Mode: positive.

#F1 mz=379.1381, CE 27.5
55.019 ... 26
70.066 ... 28
81.034 ... 34
81.070 ... 27
85.029 ... 61 "C4H5O2+"
91.055 ... 1000 "C7H7+"
99.044 ... 33
103.039 ... 54 "C4H7O3+"
105.070 ... 35
109.029 ... 36
117.070 ... 58 "C9H9+"
127.039 ... 56 "C6H7O3+"
128.062 ... 29
129.070 ... 75 "C10H9+"
143.085 ... 40 "C11H11+"
145.049 ... 50 "C6H9O4+"
145.065 ... 54 "C10H9O+"
155.049 ... 26
171.080 ... 41 "C12H11O+"
173.060 ... 49 "C11H9O2+"
199.075 ... 97 "C13H11O2+"
217.086 ... 52 "C13H13O3+"
-> The ion is C19H23O8+. (p = 0.99).

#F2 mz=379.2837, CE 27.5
55.055 ... 427 "C4H7+"
67.055 ... 812 "C5H7+"
69.071 ... 206 "C5H9+"
71.050 ... 167 "C4H7O+"
79.055 ... 638 "C6H7+"
81.070 ... 872 "C6H9+"
83.050 ... 1000 "C5H7O+"
91.055 ... 337 "C7H7+"
93.070 ... 808 "C7H9+"
95.086 ... 685 "C7H11+"
101.060 ... 550
105.070 ... 255 "C8H9+"
107.086 ... 429 "C8H11+"
109.101 ... 356 "C8H13+"
119.086 ... 232 "C9H11+"
121.101 ... 536 "C9H13+"
131.085 ... 238 "C10H11+"
133.101 ... 173 "C10H13+"
135.117 ... 351 "C10H15+"
145.101 ... 176 "C11H13+"
149.132 ... 184 "C11H17+"
261.221 ... 716 "C18H29O+"
-> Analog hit: MG 18:3 | [M+H]+ | delta +26.0157 | +C2H2. That gives C23H38O4 ([M+H]+). Most simply C2H2 more (two carbons and a double bond), position undetermined. The formula is firmer than the structure.

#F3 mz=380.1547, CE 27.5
53.039 ... 57 "C4H5+"
55.019 ... 85 "C3H3O+"
57.034 ... 51 "C3H5O+"
61.029 ... 57 "C2H5O2+"
69.034 ... 379 "C4H5O+"
71.050 ... 48 "C4H7O+"
73.029 ... 59 "C3H5O2+"
81.034 ... 228 "C5H5O+"
85.029 ... 1000 "C4H5O2+"
87.008 ... 452 "C3H3O3+"
97.029 ... 291 "C5H5O2+"
97.065 ... 71 "C6H9O+"
99.044 ... 136 "C5H7O2+"
105.019 ... 863 "C3H5O4+"
109.029 ... 313 "C6H5O2+"
127.039 ... 771 "C6H7O3+"
145.049 ... 376 "C6H9O4+"
159.029 ... 133 "C6H7O5+"
189.039 ... 52 "C7H9O6+"
205.085 ... 42 "C12H13O3+"
231.050 ... 254 "C9H11O7+"
249.060 ... 121 "C9H13O8+"
-> Ion C15H26NO10+, likely [M+NH4]+ of C15H22O10; structure open. (p = 0.99).

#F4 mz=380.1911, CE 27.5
55.019 ... 23 "C3H3O+"
67.055 ... 129 "C5H7+"
69.034 ... 35
81.070 ... 106 "C6H9+"
85.029 ... 107 "C4H5O2+"
93.070 ... 26 "C7H9+"
95.050 ... 24 "C6H7O+"
95.086 ... 82 "C7H11+"
97.029 ... 35
109.101 ... 516 "C8H13+"
119.086 ... 26 "C9H11+"
120.080 ... 24
125.060 ... 69
127.039 ... 25 "C6H7O3+"
137.096 ... 856 "C9H13O+"
155.106 ... 292 "C9H15O2+"
165.091 ... 478 "C10H13O2+"
180.087 ... 23
183.101 ... 234 "C10H15O3+"
201.112 ... 1000 "C10H17O4+"
202.116 ... 24
219.122 ... 34
-> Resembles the [M+NH4]+ spectrum of Deoxyloganic acid (Not validated) (CC1CCC2C(C(=O)O)=COC(OC3OC(CO)C(O)C(O)C3O)C12, m/z 378.1759); the precursor differs by +H2. Ion C16H30NO9+, neutral C16H26O9. Treat the relationship as a lead only. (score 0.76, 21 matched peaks).

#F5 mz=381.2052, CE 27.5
67.055 ... 24 "C5H7+"
79.055 ... 45 "C6H7+"
91.055 ... 93 "C7H7+"
93.070 ... 41 "C7H9+"
103.055 ... 16
105.070 ... 60 "C8H9+"
107.049 ... 17
107.086 ... 17
117.070 ... 80 "C9H9+"
119.085 ... 14
121.065 ... 18
130.078 ... 22
145.064 ... 14
145.101 ... 99 "C11H13+"
149.060 ... 41 "C9H9O2+"
155.085 ... 35 "C12H11+"
162.067 ... 17
163.111 ... 35 "C11H15O+"
173.096 ... 167 "C12H13O+"
191.106 ... 517 "C12H15O2+"
192.109 ... 21
381.205 ... 1000 "precursor"
-> The ion is C24H29O4+. (p = 1.00).

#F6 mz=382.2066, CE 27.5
60.045 ... 86
70.066 ... 103
71.050 ... 101 "C4H7O+"
79.055 ... 95 "C6H7+"
81.070 ... 97 "C6H9+"
85.029 ... 196 "C4H5O2+"
86.097 ... 102
87.045 ... 104 "C4H7O2+"
93.070 ... 113 "C7H9+"
97.065 ... 134 "C6H9O+"
107.086 ... 197 "C8H11+"
110.071 ... 88
113.060 ... 346 "C6H9O2+"
121.101 ... 221 "C9H13+"
125.060 ... 132 "C7H9O2+"
125.096 ... 320 "C8H13O+"
127.039 ... 93 "C6H7O3+"
139.112 ... 161 "C9H15O+"
149.096 ... 167 "C10H13O+"
167.107 ... 354 "C10H15O2+"
185.117 ... 744 "C10H17O3+"
203.128 ... 1000 "C10H19O4+"
-> Ion C16H32NO9+, likely [M+NH4]+ of C16H28O9; structure open. (p = 0.97).

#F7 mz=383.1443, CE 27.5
85.029 ... 328 "C4H5O2+"
130.065 ... 554 "C9H8N+"
132.044 ... 154 "C8H6NO+"
144.080 ... 252 "C10H10N+"
145.076 ... 221 "C9H9N2+"
146.060 ... 102 "C9H8NO+"
157.076 ... 581 "C10H9N2+"
158.060 ... 477 "C10H8NO+"
172.075 ... 100 "C11H10NO+"
175.086 ... 546 "C10H11N2O+"
183.091 ... 172 "C12H11N2+"
185.071 ... 131 "C11H9N2O+"
200.070 ... 173 "C12H10NO2+"
203.081 ... 1000 "C11H11N2O2+"
217.097 ... 283 "C12H13N2O2+"
221.092 ... 540 "C11H13N2O3+"
245.092 ... 248 "C13H13N2O3+"
263.102 ... 504 "C13H15N2O4+"
347.124 ... 121 "C17H19N2O6+ (loss of 2 H2O)"
348.106 ... 102
365.134 ... 358 "C17H21N2O7+ (loss of H2O)"
383.143 ... 383 "precursor"
-> Ion C17H23N2O8+, likely [M+H]+ of C17H22N2O8; structure open. (p = 0.93).

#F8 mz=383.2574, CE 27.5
67.055 ... 295 "C5H7+"
79.055 ... 304 "C6H7+"
91.055 ... 373 "C7H7+"
93.070 ... 786 "C7H9+"
95.049 ... 273 "C6H7O+"
95.086 ... 380 "C7H11+"
105.070 ... 732 "C8H9+"
107.086 ... 408 "C8H11+"
119.086 ... 535 "C9H11+"
121.101 ... 451 "C9H13+"
123.081 ... 291 "C8H11O+"
131.086 ... 288 "C10H11+"
133.101 ... 300 "C10H13+"
135.081 ... 318 "C9H11O+"
143.085 ... 285 "C11H11+"
145.101 ... 467 "C11H13+"
151.075 ... 295 "C9H11O2+"
157.101 ... 393 "C12H13+"
165.091 ... 300 "C10H13O2+"
203.143 ... 299 "C14H19O+"
221.153 ... 755 "C14H21O2+"
383.257 ... 1000 "precursor"
-> Ion C25H35O3+, likely [M+H]+ of C25H34O3; structure open. Class: Prenol lipids. (p = 0.74).
Ranked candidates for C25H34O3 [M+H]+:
- 5,6-epoxy-3-hydroxy-5,6-dihydro-12'-apo-beta-caroten-12'-al, CC(C=O)=CC=CC=C(C)C=CC=C(C)C=CC12OC1(C)CC(O)CC2(C)C, p=25%
- CC(C=O)=CC=CC=C(C)C=CC=C(C)C=C=C1C(C)(C)CC(O)CC1(C)O, p=4%
- CC(C=CC=C(C)C=CC1=C(C)C(=O)C(O)CC1(C)C)=CC=CC=C(C)CO (in silico), p=3%
- not listed, p=68%

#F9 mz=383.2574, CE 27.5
67.055 ... 327 "C5H7+"
81.070 ... 345 "C6H9+"
91.055 ... 424 "C7H7+"
93.070 ... 799 "C7H9+"
95.049 ... 271 "C6H7O+"
95.086 ... 296 "C7H11+"
105.070 ... 773 "C8H9+"
107.086 ... 347 "C8H11+"
109.101 ... 210 "C8H13+"
119.085 ... 441 "C9H11+"
121.101 ... 444 "C9H13+"
123.080 ... 249 "C8H11O+"
131.085 ... 256 "C10H11+"
133.101 ... 216 "C10H13+"
143.085 ... 220 "C11H11+"
145.101 ... 305 "C11H13+"
149.096 ... 233 "C10H13O+"
151.075 ... 252 "C9H11O2+"
157.101 ... 346 "C12H13+"
165.091 ... 366 "C10H13O2+"
221.153 ... 789 "C14H21O2+"
383.258 ... 1000 "precursor"
-> Ion C25H35O3+, likely [M+H]+ of C25H34O3; structure open. Class: Prenol lipids. (p = 0.74).
Ranked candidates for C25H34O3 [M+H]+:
- 5,6-epoxy-3-hydroxy-5,6-dihydro-12'-apo-beta-caroten-12'-al, CC(C=O)=CC=CC=C(C)C=CC=C(C)C=CC12OC1(C)CC(O)CC2(C)C, p=25%
- CC(C=O)=CC=CC=C(C)C=CC=C(C)C=C=C1C(C)(C)CC(O)CC1(C)O, p=4%
- CC(C=CC=C(C)C=CC1=C(C)C(=O)C(O)CC1(C)C)=CC=CC=C(C)CO (in silico), p=3%
- not listed, p=68%

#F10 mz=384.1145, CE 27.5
136.062 ... 211 "C5H6N5+ protonated adenine"
148.062 ... 52
162.077 ... 362
188.057 ... 133
192.051 ... 186
206.067 ... 78
234.062 ... 98
252.072 ... 1000 "C9H10N5O4+ (*n1cnc2c(NC(CC(=O)O)C(=O)O)ncnc21)"
253.076 ... 33
384.115 ... 265 "precursor"
-> Level 2: S-N6-succinyladenosine | C14H17N5O8 | [M+H]+ | O=C(O)CC(Nc1ncnc2c1ncn2C1OC(CO)C(O)C1O)C(=O)O.

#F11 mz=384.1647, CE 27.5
85.029 ... 69 "C4H5O2+"
131.086 ... 47 "C10H11+"
141.070 ... 28
159.080 ... 31 "C11H11O+"
169.064 ... 54
187.075 ... 262 "C12H11O2+"
205.086 ... 1000 "C12H13O3+"
206.089 ... 30
-> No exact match. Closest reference: Cnidioside A, O=C(O)CCc1cc2ccoc2cc1OC1OC(CO)C(O)C(O)C1O ([M+NH4]+ 386.1446), shifted by -1.9793 (+CH2 -O). Ion C18H26NO8+, neutral C18H22O8. The link is tentative.

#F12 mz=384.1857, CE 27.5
53.039 ... 58 "C4H5+"
55.019 ... 76 "C3H3O+"
57.034 ... 54 "C3H5O+"
61.029 ... 63 "C2H5O2+"
69.034 ... 340 "C4H5O+"
70.066 ... 62
71.050 ... 53 "C4H7O+"
73.029 ... 66 "C3H5O2+"
81.034 ... 263 "C5H5O+"
85.029 ... 1000 "C4H5O2+"
87.008 ... 412 "C3H3O3+"
97.029 ... 391 "C5H5O2+"
99.044 ... 148 "C5H7O2+"
105.019 ... 864 "C3H5O4+"
109.029 ... 322 "C6H5O2+"
119.107 ... 56 "C6H15O2+"
127.039 ... 746 "C6H7O3+"
145.049 ... 361 "C6H9O4+"
159.029 ... 140 "C6H7O5+"
213.039 ... 63
231.050 ... 293
249.060 ... 120
-> Ion C15H30NO10+, likely [M+NH4]+ of C15H26O10; structure open. Class: Organooxygen compounds. (p = 0.99).
Ranked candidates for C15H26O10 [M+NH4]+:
- CCCCOCCOC1OC(COC(=O)CC(=O)O)C(O)C(O)C1O (in silico), p=19%
- not listed, p=81%

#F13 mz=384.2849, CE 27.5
67.055 ... 20
83.061 ... 120 "C4H7N2+"
93.045 ... 69 "C5H5N2+"
95.061 ... 120 "C5H7N2+"
95.086 ... 24
110.071 ... 1000 "C5H8N3+"
111.055 ... 22 "C5H7N2O+"
112.087 ... 37
156.077 ... 147 "C6H10N3O2+"
275.248 ... 57
320.269 ... 81 "C19H34N3O+ (loss of CH2O2 + H2O)"
338.279 ... 97 "C19H36N3O2+ (loss of CH2O2)"
366.274 ... 85 "C20H36N3O3+ (loss of H2O)"
384.285 ... 928 "precursor"
-> Level 3: related to the [M+H]+ ion of C14:0 N-Acyl Histidine, CCCCCCCCCCCCCC(=O)NC(Cc1c[nH]cn1)C(=O)O, with +H2O (+18.0106 Da). Ion formula C20H38N3O4+. Likely change: water added: a hydrated form, or a less dehydrated ion of the same compound. Treat the relationship as a lead only. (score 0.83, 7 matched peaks).

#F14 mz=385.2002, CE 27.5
69.071 ... 161 "C5H9+"
81.070 ... 176 "C6H9+"
171.080 ... 174 "C12H11O+"
181.065 ... 164 "C13H9O+"
199.075 ... 211 "C13H11O2+"
201.054 ... 175 "C12H9O3+"
205.050 ... 164 "C11H9O4+"
212.047 ... 286 "C13H8O3+•"
213.054 ... 439 "C13H9O3+"
215.069 ... 252
219.065 ... 399 "C12H11O4+"
226.062 ... 178 "C14H10O3+•"
227.070 ... 756 "C14H11O3+"
231.065 ... 159 "C13H11O4+"
241.085 ... 429 "C15H13O3+"
255.065 ... 182 "C15H11O4+"
269.080 ... 634 "C16H13O4+"
325.179 ... 449 "C21H25O3+ (loss of C2H4O2)"
339.195 ... 671 "C22H27O3+ (loss of CH2O2)"
349.181 ... 196 "C23H25O3+ (loss of 2 H2O)"
367.190 ... 1000 "C23H27O4+ (loss of H2O)"
385.200 ... 566 "precursor"
-> The ion is C23H29O5+. (p = 0.99).

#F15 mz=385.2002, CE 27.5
81.070 ... 120 "C6H9+"
95.086 ... 104 "C7H11+"
161.060 ... 62 "C10H9O2+"
198.067 ... 55
199.075 ... 73 "C13H11O2+"
201.055 ... 89 "C12H9O3+"
203.034 ... 474 "C11H7O4+"
205.049 ... 217 "C11H9O4+"
211.075 ... 62 "C14H11O2+"
213.054 ... 141 "C13H9O3+"
213.090 ... 83
215.070 ... 83 "C13H11O3+"
216.042 ... 458 "C12H8O4+•"
227.070 ... 74 "C14H11O3+"
231.065 ... 1000 "C13H11O4+"
241.086 ... 111 "C15H13O3+"
265.086 ... 67
267.065 ... 79
339.195 ... 121 "C22H27O3+ (loss of CH2O2)"
349.180 ... 64 "C23H25O3+ (loss of 2 H2O)"
367.190 ... 496 "C23H27O4+ (loss of H2O)"
385.200 ... 231 "precursor"
-> The ion is C23H29O5+. (p = 0.99).

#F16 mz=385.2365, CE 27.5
67.055 ... 151 "C5H7+"
81.070 ... 167 "C6H9+"
91.055 ... 189 "C7H7+"
93.070 ... 188 "C7H9+"
95.086 ... 190 "C7H11+"
105.070 ... 238 "C8H9+"
107.086 ... 269 "C8H11+"
111.081 ... 134 "C7H11O+"
119.085 ... 323 "C9H11+"
123.080 ... 251 "C8H11O+"
131.085 ... 270 "C10H11+"
135.117 ... 184 "C10H15+"
137.060 ... 150 "C8H9O2+"
145.101 ... 360 "C11H13+"
151.075 ... 562 "C9H11O2+"
159.080 ... 175 "C11H11O+"
159.117 ... 279 "C12H15+"
163.112 ... 185 "C11H15O+"
177.127 ... 154 "C12H17O+"
187.112 ... 180 "C13H15O+"
205.122 ... 350 "C13H17O2+"
385.237 ... 1000 "precursor"
-> The ion is C24H33O4+. (p = 1.00).

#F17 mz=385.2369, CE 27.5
67.055 ... 44 "C5H7+"
79.055 ... 151 "C6H7+"
81.070 ... 82 "C6H9+"
91.055 ... 42 "C7H7+"
93.070 ... 95 "C7H9+"
97.065 ... 38
107.086 ... 62 "C8H11+"
117.070 ... 41 "C9H9+"
125.060 ... 59 "C7H9O2+"
131.086 ... 28
135.080 ... 47 "C9H11O+"
135.117 ... 33
149.132 ... 163 "C11H17+"
159.117 ... 53 "C12H15+"
177.127 ... 1000 "C12H17O+"
178.131 ... 43
191.106 ... 102 "C12H15O2+"
195.138 ... 99 "C12H19O2+"
203.034 ... 40 "C11H7O4+"
339.232 ... 48 "C23H31O2+ (loss of CH2O2)"
367.227 ... 34
385.237 ... 26 "precursor"
-> The ion is C24H33O4+. (p = 0.99).

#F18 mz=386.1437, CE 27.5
70.066 ... 94
72.081 ... 39
84.045 ... 24
84.081 ... 42
85.029 ... 29
86.097 ... 58
110.071 ... 24
129.102 ... 20
133.028 ... 30
179.034 ... 1000 "C9H7O4+"
180.037 ... 27
-> Ion C17H24NO9+, likely [M+NH4]+ of C17H20O9; structure open. (p = 0.99).

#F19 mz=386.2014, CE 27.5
57.034 ... 192 "C3H5O+"
59.050 ... 47 "C3H7O+"
61.029 ... 53 "C2H5O2+"
69.034 ... 628 "C4H5O+"
70.066 ... 87
72.081 ... 45
81.034 ... 48 "C5H5O+"
84.081 ... 41
85.029 ... 863 "C4H5O2+"
86.097 ... 42
87.045 ... 514 "C4H7O2+"
97.029 ... 566 "C5H5O2+"
109.029 ... 50 "C6H5O2+"
115.039 ... 765 "C5H7O3+"
127.039 ... 192 "C6H7O3+"
133.049 ... 1000 "C5H9O4+"
145.049 ... 404 "C6H9O4+"
150.076 ... 128 "C5H12NO4+"
163.060 ... 269 "C6H11O5+"
237.133 ... 51 "C10H21O6+"
259.081 ... 44
295.103 ... 40
-> Ion C15H32NO10+, likely [M+NH4]+ of C15H28O10; structure open. (p = 0.98).

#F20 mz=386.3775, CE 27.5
121.089 ... 7
132.081 ... 83 "C9H10N+"
144.081 ... 11
145.088 ... 6
146.096 ... 79 "C10H12N+"
147.104 ... 15 "C10H13N+•"
160.112 ... 133 "C11H14N+"
161.116 ... 6
174.128 ... 26 "C12H16N+"
188.143 ... 8 "C13H18N+"
202.159 ... 9 "C14H20N+"
216.174 ... 11
230.190 ... 8 "C16H24N+"
244.205 ... 8
258.221 ... 9 "C18H28N+"
272.237 ... 8 "C19H30N+"
286.254 ... 8 "C20H32N+"
386.377 ... 1000 "precursor"
-> The ion is C27H48N+. (p = 0.95).

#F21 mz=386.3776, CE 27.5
118.065 ... 5 "C8H8N+"
121.089 ... 6
132.081 ... 112 "C9H10N+"
144.081 ... 9
145.088 ... 6
146.096 ... 66 "C10H12N+"
147.104 ... 13 "C10H13N+•"
160.112 ... 125 "C11H14N+"
174.128 ... 27 "C12H16N+"
188.143 ... 9 "C13H18N+"
202.159 ... 13 "C14H20N+"
216.174 ... 8
230.191 ... 8 "C16H24N+"
244.206 ... 10 "C17H26N+"
258.222 ... 14 "C18H28N+"
260.237 ... 6 "C18H30N+"
272.238 ... 8 "C19H30N+"
286.253 ... 8 "C20H32N+"
386.378 ... 1000 "precursor"
-> The ion is C27H48N+. (p = 0.95).

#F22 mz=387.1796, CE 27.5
79.055 ... 36
103.055 ... 21
105.070 ... 1000 "C8H9+"
106.073 ... 23
-> The ion is C22H27O6+. (p = 0.99).

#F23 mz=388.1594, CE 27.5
69.034 ... 32
79.055 ... 38
81.034 ... 38
85.029 ... 104 "C4H5O2+"
87.008 ... 29
93.071 ... 22
95.050 ... 21
97.029 ... 37
99.044 ... 29
105.019 ... 55 "C3H5O4+"
105.070 ... 1000 "C8H9+"
106.073 ... 28
107.086 ... 28
109.029 ... 26
119.086 ... 31
121.101 ... 22
127.039 ... 67 "C6H7O3+"
145.049 ... 34
145.101 ... 31
163.112 ... 51 "C11H15O+"
191.107 ... 46 "C12H15O2+"
231.049 ... 21
-> Ion C17H26NO9+, likely [M+NH4]+ of C17H22O9; structure open. (p = 0.94).
Ranked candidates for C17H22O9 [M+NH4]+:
- CC(OC1OC(COC(=O)CC(=O)O)C(O)C(O)C1O)c1ccccc1 (in silico), p=19%
- O=C(O)CC(=O)OCC1OC(OCCc2ccccc2)C(O)C(O)C1O (in silico), p=3%
- not listed, p=78%

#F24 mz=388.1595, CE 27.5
85.029 ... 98 "C4H5O2+"
97.029 ... 28
107.049 ... 1000 "C7H7O+"
108.053 ... 21
115.039 ... 75 "C5H7O3+"
145.050 ... 20
145.064 ... 25
165.091 ... 45 "C10H13O2+"
191.070 ... 52 "C11H11O3+"
209.081 ... 142 "C11H13O4+"
-> C17H26NO9+ fits the precursor and fragments; [M+NH4]+ of C17H22O9. Structure not assigned.

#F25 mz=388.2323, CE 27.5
55.055 ... 102 "C4H7+"
72.081 ... 1000 "C4H10N+"
81.070 ... 143 "C6H9+"
85.029 ... 116 "C4H5O2+"
93.070 ... 170 "C7H9+"
95.086 ... 115 "C7H11+"
97.065 ... 104 "C6H9O+"
105.070 ... 136 "C8H9+"
107.086 ... 90 "C8H11+"
111.081 ... 86 "C7H11O+"
118.086 ... 317 "C5H12NO2+"
121.065 ... 99 "C8H9O+"
127.039 ... 95 "C6H7O3+"
147.117 ... 133 "C11H15+"
175.112 ... 99 "C12H15O+"
189.127 ... 83 "C13H17O+"
217.122 ... 124
306.206 ... 156 "C18H28NO3+ (loss of CH6O4)"
324.217 ... 314 "C18H30NO4+ (loss of CH2O2 + H2O)"
342.227 ... 111 "C18H32NO5+ (loss of CH2O2)"
352.211 ... 92
370.221 ... 157 "C19H32NO6+ (loss of H2O)"
-> Ion C19H34NO7+, likely [M+H]+ of C19H33NO7; structure open. (p = 0.83).

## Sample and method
Species named by the depositors: Coriandrum sativum
Acquired on: Q Exactive
Project: Reference metabolome of Coriandrum sativum, several tissues, redundant spectra removed
